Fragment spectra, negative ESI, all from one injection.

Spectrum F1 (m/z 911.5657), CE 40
78.9575 100
89.8637 5
96.9683 11
136.8206 5
139.9067 6
152.9947 14
196.0378 10
241.0118 22 C6H10O8P-
255.2345 11
283.2644 40 C18H35O2-
329.2484 6 C22H33O2-
357.1336 5 C20H21O6-
419.2586 7 C28H35O3-
433.9580 5
511.2116 8
555.2051 9
911.5667 92 precursor
Head-group and chain ions give phosphatidylinositol: PI 18:0_22:5, C49H85O13P, [M-H]-. It comes off at 6.3 min.

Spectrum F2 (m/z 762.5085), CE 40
59.0123 14
78.9575 59
140.0109 20 C2H7NO4P-
196.0363 11
229.1972 6
230.1996 8
255.2333 90 C16H31O2-
256.2367 92
257.2394 31
283.2433 23 C21H31-
284.2463 35
285.2498 12
327.2334 63 C22H31O2-
328.2369 100
329.2399 56
452.2780 9 C21H43NO7P-
453.2836 16
454.2856 12 C25H43O5P-•
phosphatidylethanolamine; PE 16:0_22:6; C43H74NO8P; [M-H]-. It comes off at 6.3 min.

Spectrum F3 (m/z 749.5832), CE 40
78.9575 100
168.0424 21 C4H11NO4P-
281.2489 4
282.2519 4
287.1747 2
329.0875 2
410.4875 2
441.2504 2
689.5619 69
sphingomyelin; SM 34:0;O2; C39H81N2O6P; [M+HCOO]-. It comes off at 6.5 min.

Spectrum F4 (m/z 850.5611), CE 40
59.0123 5
78.9575 25
168.0424 8 C4H11NO4P-
224.0700 4 C7H15NO5P-
229.1967 3
255.2331 81 C16H31O2-
283.2430 24 C21H31-
327.2333 100 C22H31O2-
462.2988 3
480.3096 19 C23H47NO7P-
790.5407 68 C45H77NO8P- loss of C2H4O2
[M+HCOO]- of PC 16:0_22:6, C46H80NO8P (rule-based lipid annotation). It comes off at 6.0 min.

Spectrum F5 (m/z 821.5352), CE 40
78.9576 31
152.9951 44 C3H6O5P-
191.0458 16
283.2651 57
327.2336 100 C22H31O2-
675.8860 17
821.5341 79 precursor
phosphatidylglycerol (or its isomer BMP); PG 18:0_22:6; C46H79O10P; [M-H]-. Chain lengths come from the fragments; sn-positions and double-bond positions are open. It comes off at 6.3 min.

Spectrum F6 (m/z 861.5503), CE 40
78.9575 63
96.9679 10
115.9197 11
116.9195 5
152.9948 16 C3H6O5P-
190.9121 3
223.0020 4 C6H8O7P-
241.0122 26 C6H10O8P-
279.2330 35 C18H31O2-
283.2643 37 C18H35O2-
379.0849 2
419.2577 8
581.3138 6
861.5517 100 precursor
PI 18:0_18:2, C45H83O13P, [M-H]-; phosphatidylinositol by its class-specific fragments. It comes off at 6.5 min.

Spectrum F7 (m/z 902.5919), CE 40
67.9313 10
78.9575 26
115.9910 11
160.1692 10
165.0916 12 C10H13O2-
203.9030 11
283.2436 23 C21H31-
307.2639 98 C20H35O2-
327.2337 100
401.3133 12
521.8493 12
532.3423 17 C34H46NO4-
566.6065 12
842.5672 51
Level 3: PC 20:2_22:6 | C50H84NO8P | [M+HCOO]-. It comes off at 6.3 min.

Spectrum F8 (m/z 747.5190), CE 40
78.9575 17
152.9949 14 C3H6O5P-
171.0060 3
255.2332 40 C16H31O2-
281.2485 100 C18H33O2-
391.2288 3
483.2745 3
747.5209 51 precursor
Lipid: PG 16:0_18:1 (C40H77O10P, [M-H]-). Double-bond positions are not determined. It comes off at 6.6 min.

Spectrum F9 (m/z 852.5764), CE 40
78.9575 26
152.9948 2
168.0421 6 C4H11NO4P-
224.0687 4
255.2332 23 C16H31O2-
259.2439 5
281.2485 55 C18H33O2-
303.2329 100 C20H31O2-
329.2491 36 C22H33O2-
480.3123 3
506.3260 9 C25H49NO7P-
680.8409 2
792.5573 75
Level 3: PC 38:5 | C46H82NO8P | [M+HCOO]-. It comes off at 6.5 min.

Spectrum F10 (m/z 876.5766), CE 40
78.9575 26
152.9944 2
168.0424 7 C4H11NO4P-
224.0690 5 C7H15NO5P-
229.1960 4 C17H25-
281.2485 76 C18H33O2-
283.2430 25 C21H31-
327.2335 100 C22H31O2-
488.3151 3
506.3252 14 C25H49NO7P-
816.5569 68
Level 3: PC 18:1_22:6 | C48H82NO8P | [M+HCOO]-. Chain lengths come from the fragments; sn-positions and double-bond positions are open. It comes off at 6.0 min.

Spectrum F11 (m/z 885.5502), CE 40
78.9575 58
96.9683 12
152.9951 17 C3H6O5P-
223.0016 5 C6H8O7P-
241.0121 28 C6H10O8P-
259.0225 3 C6H12O9P-
283.2640 32 C18H35O2-
303.2315 18
419.2596 6 C28H35O3-
458.5244 3
581.3123 10
601.9548 3
688.8740 3
885.5510 100 precursor
phosphatidylinositol; PI 18:0_20:4; C47H83O13P; [M-H]-. It comes off at 6.5 min.

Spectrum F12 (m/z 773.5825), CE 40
73.8861 2
78.9575 100
131.9636 2
168.0424 22 C4H11NO4P-
260.9189 2
480.5067 3
618.7777 3
638.1839 3
703.2570 3
713.5632 60
[M+HCOO]- of SM 36:2;O2, C41H81N2O6P (rule-based lipid annotation). It comes off at 6.1 min.

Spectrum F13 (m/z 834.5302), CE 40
78.9575 85
96.9682 8
152.9948 61 C3H6O5P-
283.2642 100 C18H35O2-
327.2331 9 C22H31O2-
419.2579 53 C28H35O3-
437.2675 19 C21H42O7P-
463.2255 6 C25H36O6P-
747.4991 38
834.5349 4 precursor
phosphatidylserine; PS 18:0_22:6; C46H78NO10P; [M-H]-. It comes off at 6.2 min.

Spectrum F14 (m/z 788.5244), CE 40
59.0123 7
78.9576 35
122.0000 3
140.0107 13 C2H7NO4P-
196.0375 7 C5H11NO5P-
229.1969 6 C17H25-
281.2487 91 C18H33O2-
283.2429 39 C21H31-
327.2335 100 C22H31O2-
460.2818 2
478.2935 19 C23H45NO7P-
788.5267 25 precursor
Head-group and chain ions give phosphatidylethanolamine: PE 18:1_22:6, C45H76NO8P, [M-H]-. It comes off at 6.6 min.

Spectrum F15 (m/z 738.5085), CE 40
78.9576 21
140.0106 9
239.8724 3
255.2332 58 C16H31O2-
259.2425 4
303.2329 100 C20H31O2-
364.4356 3
394.7317 3
452.2799 8
541.0242 3
738.5048 14 precursor
Head-group and chain ions give phosphatidylethanolamine: PE 16:0_20:4, C41H74NO8P, [M-H]-. Double-bond positions are not determined. It comes off at 6.7 min.

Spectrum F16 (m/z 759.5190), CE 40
78.9575 23
152.9946 9
269.2488 33 C17H33O2-
279.2328 100 C18H31O2-
350.8398 11
759.5233 57 precursor
Head-group and chain ions give phosphatidylglycerol (or its isomer BMP): PG 17:0_18:2, C41H77O10P, [M-H]-. It comes off at 6.2 min.

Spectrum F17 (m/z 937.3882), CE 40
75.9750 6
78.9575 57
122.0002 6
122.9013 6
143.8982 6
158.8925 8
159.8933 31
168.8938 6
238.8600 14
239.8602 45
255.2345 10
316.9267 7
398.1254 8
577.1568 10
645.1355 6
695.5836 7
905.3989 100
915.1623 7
No confident match or formula. It comes off at 6.3 min.

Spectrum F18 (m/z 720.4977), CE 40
59.0122 4
78.9575 25
88.9869 4
126.8345 4
140.0109 8 C2H7NO4P-
160.1862 4
183.8954 4
196.0368 7
247.2131 4
257.2282 17 C19H29-
268.7829 4
301.2174 100 C20H29O2-
353.4279 5
418.2731 6 C21H41NO5P-
436.2840 21 C21H43NO6P-
720.4968 17 precursor
C41H71NO7P-; most likely C41H72NO7P as [M-H]-. No structure assigned. Likely class: Glycerophospholipids. (p = 0.98). It comes off at 6.4 min.

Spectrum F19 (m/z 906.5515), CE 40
78.9576 69
96.9684 9
152.9951 51 C3H6O5P-
196.8948 5
283.2644 100 C18H35O2-
327.2334 12 C22H31O2-
419.2587 51 C28H35O3-
437.2702 17 C28H37O4-
711.1169 6
731.8754 6
738.9904 6
747.4971 17 C43H72O8P-
Lipid PS 41:7 (C47H78NO10P, [M+CH3COO]-); chains and positions are not fixed. (p = 1.00). It comes off at 6.5 min.

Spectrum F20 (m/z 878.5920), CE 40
78.9578 21
84.0308 7
281.2485 67 C18H33O2-
329.2494 100
425.4267 8
473.1420 8
506.3257 11 C25H49NO7P-
553.5843 8
779.0330 8
818.5747 63
Lipid: PC 18:1_22:5 (C48H84NO8P, [M+HCOO]-). It comes off at 6.6 min.

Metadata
Species: Mus musculus
MS platform: Thermo Q Exactive Plus Orbitrap
Treatment: transverse aortic constriction
Time: 8 weeks post-surgery
Material: heart
Method: negative ion mode, reversed phase C18
Genotype: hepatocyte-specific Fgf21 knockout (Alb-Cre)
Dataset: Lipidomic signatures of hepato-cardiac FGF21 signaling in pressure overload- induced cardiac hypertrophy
